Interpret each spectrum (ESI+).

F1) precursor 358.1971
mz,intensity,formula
86.097,92,C5H12N+
112.039,3,
116.071,100,C5H10NO2+
225.124,13,C11H17N2O3+
229.154,7,C11H21N2O3+
ID: Likely formula C16H27N3O6 ([M+H]+, ion C16H28N3O6+). Estimated probability 0.97. RT 6.6 min.
Chance of each structure for C16H27N3O6 [M+H]+: CCC(C)C(NC(=O)C(CO)NC(C)=O)C(=O)N1CCCC1C(=O)O (in silico): 0.12; something else: 0.88

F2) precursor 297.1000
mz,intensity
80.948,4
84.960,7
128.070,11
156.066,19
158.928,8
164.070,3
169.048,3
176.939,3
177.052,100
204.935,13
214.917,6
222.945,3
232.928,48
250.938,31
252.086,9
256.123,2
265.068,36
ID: Unassigned. RT 6.4 min.

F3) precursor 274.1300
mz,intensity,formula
83.049,7,C5H7O+
86.097,3,
99.044,3,
111.044,61,C6H7O2+
113.060,3,
129.055,100,C6H9O3+
197.081,4,C10H13O4+ (loss of C2H7NO2)
239.092,8,C12H15O5+ (loss of H2O + NH3)
257.102,23,C12H17O6+ (loss of NH3)
274.129,7,C12H20NO6+ (precursor)
ID: The ion is C12H20NO6+. Estimated probability 1.00. RT 6.5 min.

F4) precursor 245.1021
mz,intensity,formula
83.049,3,
85.029,4,C4H5O2+
95.013,11,C5H3O2+
99.044,15,C5H7O2+
111.044,5,C6H7O2+
113.023,3,
123.008,47,
127.039,36,C6H7O3+
141.018,23,C6H5O4+
155.034,100,C7H7O4+ (loss of C4H10O2)
173.044,71,C7H9O5+ (loss of C4H8O)
227.091,5,C11H15O5+ (loss of H2O)
ID: Likely formula C11H16O6 ([M+H]+, ion C11H17O6+). Estimated probability 0.84. RT 6.4 min.

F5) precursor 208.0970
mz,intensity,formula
84.960,13,
102.970,2,
120.081,100,C8H10N+ phenylalanine immonium
125.986,2,
143.997,5,
162.091,14,C10H12NO+ (loss of CH2O2)
166.086,29,C9H12NO2+ (loss of C2H2O)
ID: Neutral formula C11H13NO3 ([M+H]+); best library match N-acetylphenylalanine, SMILES CC(=O)NC(Cc1ccccc1)C(=O)O. Regioisomers cannot be ruled out by MS2. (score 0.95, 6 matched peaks). RT 6.5 min.

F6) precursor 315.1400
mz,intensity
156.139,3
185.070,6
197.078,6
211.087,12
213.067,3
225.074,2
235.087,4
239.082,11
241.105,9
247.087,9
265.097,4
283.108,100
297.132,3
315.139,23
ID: No confident match or formula. RT 6.6 min.

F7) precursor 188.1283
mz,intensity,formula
86.097,100,C5H12N+
132.102,39,C6H14NO2+ (loss of C3H4O)
142.123,13,C8H16NO+ (loss of CH2O2)
ID: Likely formula C9H17NO3 ([M+H]+, ion C9H18NO3+). Estimated probability 0.98. RT 6.8 min.
Chance of each structure for C9H17NO3 [M+H]+: 4-methyl-2-(propanoylamino)pentanoic acid, CCC(=O)NC(CC(C)C)C(=O)O: 0.22; something else: 0.78

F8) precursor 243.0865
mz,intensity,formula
79.054,7,C6H7+
81.070,39,C6H9+
83.049,35,C5H7O+
85.065,37,C5H9O+
95.049,36,C6H7O+
97.028,12,C5H5O2+
99.044,78,C5H7O2+
99.081,31,C6H11O+
109.065,49,C7H9O+
111.044,89,C6H7O2+
113.060,75,C6H9O2+
115.039,39,C5H7O3+
127.039,23,C6H7O3+
127.075,76,C7H11O2+
129.055,71,C6H9O3+
137.060,16,C8H9O2+
155.070,29,C8H11O3+ (loss of C3H4O3)
165.055,7,C9H9O3+ (loss of C2H6O3)
183.066,11,C9H11O4+ (loss of C2H4O2)
195.092,11,
225.076,10,C11H13O5+ (loss of H2O)
243.087,100,C11H15O6+ (precursor)
ID: The ion is C11H15O6+. Estimated probability 0.99. RT 6.5 min.

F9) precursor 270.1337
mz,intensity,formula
81.034,4,
84.045,6,C4H6NO+
87.044,3,
87.081,3,
97.065,4,C6H9O+
124.039,52,C6H6NO2+
136.039,7,C7H6NO2+
140.071,9,C7H10NO2+
164.034,17,
192.102,5,C11H14NO2+ (loss of C2H6O3)
193.049,26,C10H9O4+ (loss of C3H11NO)
196.060,77,C9H10NO4+ (loss of C4H10O)
207.065,4,C11H11O4+ (loss of C2H9NO)
210.076,4,
221.045,34,
224.128,5,C12H18NO3+ (loss of CH2O2)
235.060,14,
238.070,6,
239.055,12,
252.123,100,C13H18NO4+ (loss of H2O)
253.071,21,
270.133,93,C13H20NO5+ (precursor)
ID: Likely formula C13H19NO5 ([M+H]+, ion C13H20NO5+). Estimated probability 0.82. RT 6.5 min.
Chance of each structure for C13H19NO5 [M+H]+: COC(O)(CC(C)C)C1Oc2cc(C)[nH]c(=O)c2O1: 0.12; something else: 0.88

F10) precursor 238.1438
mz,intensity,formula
101.060,13,C5H9O2+
103.054,2,
120.081,100,C8H10N+
131.049,3,
149.060,2,
166.086,30,C9H12NO2+ (loss of C4H8O)
220.134,2,
238.144,4,C13H20NO3+ (precursor)
ID: Likely formula C13H19NO3 ([M+H]+, ion C13H20NO3+). Likely class: Carboxylic acids and derivatives. Estimated probability 0.97. RT 6.4 min.

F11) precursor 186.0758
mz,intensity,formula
84.960,7,
112.076,24,C6H10NO+ (loss of C2H2O3)
140.071,100,C7H10NO2+ (loss of CH2O2)
144.048,10,
186.076,12,C8H12NO4+ (precursor)
ID: Likely formula C8H11NO4 ([M+H]+, ion C8H12NO4+). Estimated probability 0.90. RT 6.4 min.

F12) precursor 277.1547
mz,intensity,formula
84.045,30,C4H6NO+
120.081,100,C8H10N+
166.086,54,C9H12NO2+
180.102,33,C10H14NO2+ (loss of C5H7NO)
186.091,8,C12H12NO+ (loss of C3H9NO2)
217.133,2,
231.113,34,C13H15N2O2+ (loss of C2H6O)
259.108,2,
277.154,45,C15H21N2O3+ (precursor)
ID: Tentative composition C15H21N2O3+. Estimated probability 0.80. RT 6.5 min.

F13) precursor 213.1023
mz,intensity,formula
88.076,2,
185.071,20,C11H9N2O+ (loss of C2H4)
195.092,100,C13H11N2+ (loss of H2O)
213.102,41,C13H13N2O+ (precursor)
ID: Likely formula C13H12N2O ([M+H]+, ion C13H13N2O+). Estimated probability 0.98. RT 6.8 min.
Chance of each structure for C13H12N2O [M+H]+: Cordysinin C, CC(O)c1nccc2c1[nH]c1ccccc12: 0.14; 2-(9H-beta-Carbolin-1-yl)ethanol, OCCc1nccc2c1[nH]c1ccccc12: 0.06; 1-(1H-perimidin-2-yl)ethanol, CC(O)C1=Nc2cccc3cccc(c23)N1: 0.04; 1-(9H-pyrido[3,4-b]indol-3-yl)ethanol, CC(O)c1cc2c(cn1)[nH]c1ccccc12: 0.03; something else: 0.73

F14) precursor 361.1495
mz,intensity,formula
81.070,7,C6H9+
83.049,7,C5H7O+
85.029,3,
86.097,4,
101.060,5,C5H9O2+
111.044,20,C6H7O2+
115.039,5,C5H7O3+
123.081,3,
129.055,20,C6H9O3+
141.091,100,C8H13O2+
183.102,12,C10H15O3+
201.112,3,
361.145,4,C16H25O9+ (precursor)
ID: Level 4: C16H25O9+. RT 6.4 min.

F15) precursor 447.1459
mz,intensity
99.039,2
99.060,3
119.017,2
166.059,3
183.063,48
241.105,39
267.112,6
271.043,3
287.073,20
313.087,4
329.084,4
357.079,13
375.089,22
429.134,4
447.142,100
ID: Not annotated. RT 6.6 min.

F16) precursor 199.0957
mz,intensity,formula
81.033,2,
83.049,8,C5H7O+
85.040,21,
97.040,7,
99.044,29,C5H7O2+
100.075,3,
101.059,3,
106.991,3,
125.002,6,
127.039,24,C6H7O3+ (loss of C4H8O)
141.091,3,
145.050,7,C6H9O4+ (loss of C4H6)
153.102,77,
155.071,3,
155.107,100,C9H15O2+ (loss of CO2)
158.003,4,
171.102,2,
176.014,2,
181.075,13,
199.097,69,C10H15O4+ (precursor)
ID: The ion is C10H15O4+. Estimated probability 1.00. RT 6.6 min.

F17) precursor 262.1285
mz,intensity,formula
95.013,4,
99.044,7,C5H7O2+
111.044,2,
123.008,23,
127.039,17,C6H7O3+
141.018,16,C6H5O4+
155.034,80,
158.027,2,
173.044,100,C7H9O5+ (loss of C4H11NO)
184.043,6,
198.058,6,
227.092,12,C11H15O5+ (loss of H2O + NH3)
244.064,10,
245.102,8,C11H17O6+ (loss of NH3)
ID: Likely formula C11H16O6 ([M+NH4]+, ion C11H20NO6+). Estimated probability 0.99. RT 6.4 min.

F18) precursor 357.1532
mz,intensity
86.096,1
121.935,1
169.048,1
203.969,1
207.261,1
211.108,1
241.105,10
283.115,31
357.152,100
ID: Not annotated. RT 6.5 min.

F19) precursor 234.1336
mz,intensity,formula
99.044,11,C5H7O2+
101.060,100,C5H9O2+
127.039,33,C6H7O3+
145.050,22,C6H9O4+ (loss of C4H11NO)
155.107,2,
199.096,37,C10H15O4+ (loss of H2O + NH3)
217.107,49,C10H17O5+ (loss of NH3)
ID: Likely formula C10H16O5 ([M+NH4]+, ion C10H20NO5+). Estimated probability 0.99. RT 6.6 min.

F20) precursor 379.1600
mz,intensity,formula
81.070,2,
83.049,9,C5H7O+
85.029,7,C4H5O2+
87.044,2,
97.028,2,
101.060,7,C5H9O2+
111.044,30,C6H7O2+
115.039,12,C5H7O3+
125.023,4,C6H5O3+
129.055,66,C6H9O3+
133.049,16,C5H9O4+
141.091,100,C8H13O2+
161.045,2,
179.055,2,
183.102,19,C10H15O3+
201.112,7,C10H17O4+
289.092,8,C12H17O8+ (loss of C4H10O2)
361.150,4,
ID: Tentative composition C16H27O10+. Estimated probability 0.64. RT 6.4 min.

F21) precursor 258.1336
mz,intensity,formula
112.076,11,C6H10NO+
140.071,100,C7H10NO2+
186.076,77,C8H12NO4+ (loss of C4H8O)
258.134,3,C12H20NO5+ (precursor)
ID: Likely formula C12H19NO5 ([M+H]+, ion C12H20NO5+). Estimated probability 0.92. RT 6.3 min.
Chance of each structure for C12H19NO5 [M+H]+: 5-(2-but-3-enoxyethylcarbamoyl)oxolane-2-carboxylic acid, C=CCCOCCNC(=O)C1CCC(C(=O)O)O1: 0.15; C=C(C)COCCNC(=O)C1CCC(C(=O)O)O1: 0.03; O=C(O)C1CCC(C(=O)NCCOCC2CC2)O1: 0.03; something else: 0.79

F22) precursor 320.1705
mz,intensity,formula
85.065,2,
86.097,3,
95.049,4,
99.044,3,
111.044,13,C6H7O2+
113.060,7,C6H9O2+
115.039,4,C5H7O3+
125.060,3,
127.075,3,
129.054,14,C6H9O3+
130.065,15,
137.060,4,C8H9O2+
143.070,11,C7H11O3+
172.076,3,
243.086,100,C11H15O6+ (loss of C3H11NO)
243.112,4,
252.060,4,
271.119,3,
279.084,30,
288.144,10,C13H22NO6+ (loss of CH4O)
292.165,9,
302.101,3,
ID: The ion is C14H26NO7+. Estimated probability 0.98. RT 6.5 min.

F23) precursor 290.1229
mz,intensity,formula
75.044,5,C3H7O2+
83.049,4,C5H7O+
85.029,17,C4H5O2+
97.065,2,
99.044,3,
111.044,68,C6H7O2+
117.055,7,C5H9O3+
125.060,8,C7H9O2+
127.039,10,C6H7O3+
129.055,38,C6H9O3+
130.050,3,
139.075,4,C8H11O2+
145.049,6,C6H9O4+
167.071,8,C9H11O3+
171.065,9,C8H11O4+
185.081,84,C9H13O4+
199.097,9,C10H15O4+ (loss of C2H5NO3)
213.076,7,C10H13O5+ (loss of C2H7NO2)
227.092,34,C11H15O5+ (loss of CH5NO2)
255.085,5,
273.097,100,C12H17O7+ (loss of NH3)
290.127,4,
ID: Likely formula C12H16O7 ([M+NH4]+, ion C12H20NO7+). Estimated probability 1.00. RT 6.6 min.

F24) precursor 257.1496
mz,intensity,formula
84.045,32,C4H6NO+
86.097,56,C5H12N+
105.070,8,C8H9+
111.044,11,C6H7O2+
116.071,14,C5H10NO2+
129.055,13,C6H9O3+
129.066,41,C5H9N2O2+
167.034,3,
169.134,7,C9H17N2O+ (loss of C3H4O3)
197.080,2,
197.128,100,C10H17N2O2+ (loss of C2H4O2)
225.124,58,C11H17N2O3+ (loss of CH4O)
239.091,2,
239.118,3,
257.149,3,C12H21N2O4+ (precursor)
ID: Likely formula C12H20N2O4 ([M+H]+, ion C12H21N2O4+). Likely class: Carboxylic acids and derivatives. Estimated probability 0.97. RT 6.7 min.

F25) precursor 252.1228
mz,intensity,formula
86.097,6,
91.054,2,C7H7+ benzyl/tropylium
98.060,2,
104.107,2,
117.054,3,
119.049,7,C8H7O+
120.081,3,
123.044,8,C7H7O2+
124.039,3,
128.071,5,
136.076,100,C8H10NO+ tyrosine immonium
144.081,3,
145.049,8,
147.044,6,C9H7O2+
156.066,4,
165.055,48,C9H9O3+ (*C(Cc1ccc(O)cc1)C(=O)O)
182.081,60,C9H12NO3+ (*NC(Cc1ccc(O)cc1)C(=O)O)
206.117,8,C12H16NO2+ (loss of CH2O2)
211.144,9,
217.108,3,
252.122,2,C13H18NO4+ (precursor)
ID: [M+H]+, C13H17NO4, CCCC(=O)NC(Cc1ccc(O)cc1)C(=O)O, Tyr-C4:0 [level 2]. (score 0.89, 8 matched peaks). RT 6.4 min.

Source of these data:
Organism: Serratia plymuthica
Mass spectrometer: Q-Exactive
Preparation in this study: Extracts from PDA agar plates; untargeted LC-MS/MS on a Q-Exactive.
Sample: medium: PDA agar; treatment: monoculture
Dataset: Fusarium - Serratia Interaction
Keywords: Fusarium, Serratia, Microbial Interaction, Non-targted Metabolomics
